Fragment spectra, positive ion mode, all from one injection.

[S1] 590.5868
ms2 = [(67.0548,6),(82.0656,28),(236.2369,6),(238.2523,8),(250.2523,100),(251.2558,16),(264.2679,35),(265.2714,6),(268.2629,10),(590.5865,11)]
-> Composition C39H76NO2+; not identified further. RT = 5.0 min.
Fragment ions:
- 67.0548 C5H7+
- 82.0656 C5H8N+
- 236.2369 C16H30N+
- 238.2523 C16H32N+
- 250.2523 C17H32N+
- 264.2679 C18H34N+
- 268.2629 C17H34NO+
- 590.5865 C39H76NO2+ precursor

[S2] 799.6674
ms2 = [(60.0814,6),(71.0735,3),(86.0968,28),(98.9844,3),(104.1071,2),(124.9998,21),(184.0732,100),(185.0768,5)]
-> [M+H]+ of SM 41:2;O2, C46H91N2O6P (rule-based lipid annotation). RT = 5.0 min.
Fragment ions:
- 60.0814 C3H10N+
- 86.0968 C5H12N+
- 124.9998 C2H6O4P+
- 184.0732 C5H15NO4P+

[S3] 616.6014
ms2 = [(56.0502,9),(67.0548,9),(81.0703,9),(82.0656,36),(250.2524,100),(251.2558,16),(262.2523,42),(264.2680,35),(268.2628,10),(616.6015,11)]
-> Composition C41H78NO2+; not identified further. RT = 5.0 min.
Fragment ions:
- 56.0502 C3H6N+
- 67.0548 C5H7+
- 81.0703 C6H9+
- 82.0656 C5H8N+
- 250.2524 C17H32N+
- 262.2523 C18H32N+
- 264.2680 C18H34N+
- 268.2628 C17H34NO+
- 616.6015 C41H78NO2+ precursor

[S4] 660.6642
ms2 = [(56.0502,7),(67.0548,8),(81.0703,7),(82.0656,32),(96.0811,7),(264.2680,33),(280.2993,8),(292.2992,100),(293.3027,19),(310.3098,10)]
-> Cer 44:1;O2, C44H87NO3, [M+H-H2O]+; ceramide by its class-specific fragments. Sum composition; the individual chains are not resolved. RT = 5.0 min.
Fragment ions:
- 56.0502 C3H6N+
- 67.0548 C5H7+
- 81.0703 C6H9+
- 82.0656 C5H8N+
- 96.0811 C6H10N+
- 264.2680 C18H34N+
- 280.2993 C19H38N+
- 292.2992 C20H38N+
- 310.3098 C20H40NO+

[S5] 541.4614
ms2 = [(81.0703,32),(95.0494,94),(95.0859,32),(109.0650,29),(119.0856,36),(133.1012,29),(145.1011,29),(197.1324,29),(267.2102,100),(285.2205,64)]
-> Composition C36H61O3+; not identified further. RT = 5.2 min.
Candidates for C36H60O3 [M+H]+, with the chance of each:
- CCCCCCCCCCCCCCCC(=O)OCC=C(C)C=CC=C(C)C=CC12OC1(C)CCCC2(C)C 0.16
- none of these 0.84
Fragment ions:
- 81.0703 C6H9+
- 95.0494 C6H7O+
- 95.0859 C7H11+
- 109.0650 C7H9O+
- 119.0856 C9H11+
- 133.1012 C10H13+
- 145.1011 C11H13+
- 197.1324 C15H17+
- 267.2102 C20H27+
- 285.2205 C20H29O+

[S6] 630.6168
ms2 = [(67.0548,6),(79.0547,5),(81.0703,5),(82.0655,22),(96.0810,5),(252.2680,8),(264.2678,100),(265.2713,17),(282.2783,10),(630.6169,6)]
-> Composition C42H80NO2+; not identified further. Class: Sphingolipids. RT = 5.2 min.
Fragment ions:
- 67.0548 C5H7+
- 79.0547 C6H7+
- 81.0703 C6H9+
- 82.0655 C5H8N+
- 96.0810 C6H10N+
- 252.2680 C17H34N+
- 264.2678 C18H34N+
- 630.6169 C42H80NO2+ precursor

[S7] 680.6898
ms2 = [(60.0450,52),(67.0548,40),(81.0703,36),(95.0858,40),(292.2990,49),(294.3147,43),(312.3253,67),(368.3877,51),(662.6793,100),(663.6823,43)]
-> C44H90NO3+; most likely C44H89NO3 as [M+H]+. No structure assigned. Class: Sphingolipids. RT = 5.2 min.
Fragment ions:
- 60.0450 C2H6NO+
- 67.0548 C5H7+
- 81.0703 C6H9+
- 95.0858 C7H11+
- 312.3253 C20H42NO+
- 368.3877 C24H50NO+
- 662.6793 C44H88NO2+ (H2O lost)

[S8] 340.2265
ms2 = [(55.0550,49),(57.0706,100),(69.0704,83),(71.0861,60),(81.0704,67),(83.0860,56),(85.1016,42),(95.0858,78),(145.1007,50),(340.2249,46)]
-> The ion is best explained as C22H30NO2+. RT = 5.3 min.
Fragment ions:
- 55.0550 C4H7+
- 57.0706 C4H9+
- 69.0704 C5H9+
- 71.0861 C5H11+
- 81.0704 C6H9+
- 83.0860 C6H11+
- 85.1016 C6H13+
- 95.0858 C7H11+
- 145.1007 C11H13+ (C11H17NO2 lost)
- 340.2249 C22H30NO2+ precursor

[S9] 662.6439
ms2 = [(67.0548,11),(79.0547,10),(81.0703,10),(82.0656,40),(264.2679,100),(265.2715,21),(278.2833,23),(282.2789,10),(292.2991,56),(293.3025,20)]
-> ceramide; Cer 43:2;O2; C43H83NO3; [M+H]+. Sum composition; the individual chains are not resolved. RT = 5.4 min.
Fragment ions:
- 67.0548 C5H7+
- 79.0547 C6H7+
- 81.0703 C6H9+
- 82.0656 C5H8N+
- 264.2679 C18H34N+
- 282.2789 C18H36NO+
- 292.2991 C20H38N+

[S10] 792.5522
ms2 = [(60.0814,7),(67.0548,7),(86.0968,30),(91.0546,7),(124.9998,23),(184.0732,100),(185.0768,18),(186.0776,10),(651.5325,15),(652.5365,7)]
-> Composition C45H79NO8P+; not identified further. RT = 5.5 min.
Fragment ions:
- 60.0814 C3H10N+
- 67.0548 C5H7+
- 86.0968 C5H12N+
- 91.0546 C7H7+
- 124.9998 C2H6O4P+
- 184.0732 C5H15NO4P+

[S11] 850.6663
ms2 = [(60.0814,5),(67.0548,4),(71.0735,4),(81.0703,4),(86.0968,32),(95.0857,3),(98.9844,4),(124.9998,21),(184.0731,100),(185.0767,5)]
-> ether phosphatidylcholine; PC O-42:5; C50H92NO7P; [M+H]+. Only the total of carbons and double bonds is known. RT = 5.5 min.
Fragment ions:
- 60.0814 C3H10N+
- 86.0968 C5H12N+
- 98.9844 H4O4P+
- 124.9998 C2H6O4P+
- 184.0731 C5H15NO4P+

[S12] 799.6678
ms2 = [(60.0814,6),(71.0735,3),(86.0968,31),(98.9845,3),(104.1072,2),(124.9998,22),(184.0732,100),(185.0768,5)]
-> sphingomyelin; SM 41:2;O2; C46H91N2O6P; [M+H]+. Sum composition; the individual chains are not resolved. RT = 5.5 min.
Fragment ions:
- 60.0814 C3H10N+
- 86.0968 C5H12N+
- 124.9998 C2H6O4P+
- 184.0732 C5H15NO4P+

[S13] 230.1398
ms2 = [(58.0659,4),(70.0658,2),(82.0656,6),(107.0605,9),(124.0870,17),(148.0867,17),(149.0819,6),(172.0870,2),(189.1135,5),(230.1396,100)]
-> Composition C12H16N5+; not identified further. Class: Diazines. RT = 5.6 min.
Fragment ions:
- 58.0659 C3H8N+ (C9H8N4 lost)
- 70.0658 C4H8N+ (C8H8N4 lost)
- 82.0656 C5H8N+ (C7H8N4 lost)
- 107.0605 C6H7N2+ (C6H9N3 lost)
- 124.0870 C6H10N3+ (C6H6N2 lost)
- 148.0867 C8H10N3+ (C4H6N2 lost)
- 149.0819 C7H9N4+ (C5H7N lost)
- 172.0870 C10H10N3+ (C2H6N2 lost)
- 189.1135 C10H13N4+ (C2H3N lost)
- 230.1396 C12H16N5+ precursor

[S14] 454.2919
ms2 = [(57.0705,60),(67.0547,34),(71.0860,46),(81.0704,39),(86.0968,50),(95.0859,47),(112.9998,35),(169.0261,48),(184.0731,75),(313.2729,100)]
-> Composition C21H45NO7P+; not identified further. Class: Glycerophospholipids. RT = 5.7 min.
Fragment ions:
- 57.0705 C4H9+
- 67.0547 C5H7+
- 71.0860 C5H11+
- 81.0704 C6H9+
- 86.0968 C5H12N+
- 95.0859 C7H11+
- 112.9998 CH6O4P+
- 169.0261 C4H10O5P+
- 184.0731 C5H15NO4P+
- 313.2729 C19H37O3+ (C2H8NO4P lost)

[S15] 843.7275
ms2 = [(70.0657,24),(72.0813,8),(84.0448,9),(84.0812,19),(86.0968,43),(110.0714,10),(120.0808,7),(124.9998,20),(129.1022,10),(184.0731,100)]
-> Fragments are those of a sphingomyelin. Mass fits SM 44:1;O2, C49H99N2O6P, as [M+H]+. Sum composition; the individual chains are not resolved. RT = 5.7 min.
Fragment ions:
- 70.0657 C4H8N+
- 72.0813 C4H10N+
- 84.0448 C4H6NO+
- 84.0812 C5H10N+
- 86.0968 C5H12N+
- 120.0808 C8H10N+
- 124.9998 C2H6O4P+
- 129.1022 C6H13N2O+
- 184.0731 C5H15NO4P+

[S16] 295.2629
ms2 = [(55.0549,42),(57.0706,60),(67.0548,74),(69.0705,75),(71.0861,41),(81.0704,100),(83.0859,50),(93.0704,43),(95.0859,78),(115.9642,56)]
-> Precursor ion composition C19H35O2+; no structure assigned. RT = 5.8 min.
Fragment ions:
- 55.0549 C4H7+
- 57.0706 C4H9+
- 67.0548 C5H7+
- 69.0705 C5H9+
- 71.0861 C5H11+
- 81.0704 C6H9+
- 83.0859 C6H11+
- 93.0704 C7H9+
- 95.0859 C7H11+

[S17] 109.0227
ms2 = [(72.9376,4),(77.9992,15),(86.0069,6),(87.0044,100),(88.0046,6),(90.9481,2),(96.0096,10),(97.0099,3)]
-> Not annotated. RT = 6.0 min

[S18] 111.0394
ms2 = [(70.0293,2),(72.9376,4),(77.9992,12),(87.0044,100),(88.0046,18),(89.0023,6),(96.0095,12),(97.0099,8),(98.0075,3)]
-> Unassigned. RT = 6.0 min

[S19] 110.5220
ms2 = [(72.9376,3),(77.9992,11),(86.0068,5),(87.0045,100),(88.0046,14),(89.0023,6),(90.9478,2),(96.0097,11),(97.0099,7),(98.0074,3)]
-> Not annotated. RT = 6.2 min

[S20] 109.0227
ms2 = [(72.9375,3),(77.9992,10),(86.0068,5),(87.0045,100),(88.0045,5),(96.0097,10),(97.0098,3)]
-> Unknown. RT = 6.2 min

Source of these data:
Source: Mus musculus
Acquired on: Q Exactive Plus
Treatment: infected, benznidazole
Strain: C3H/HeJ
Material: liver
Method: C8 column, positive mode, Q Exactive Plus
Health: acute Chagas disease
Time: 17 days after infection
Study: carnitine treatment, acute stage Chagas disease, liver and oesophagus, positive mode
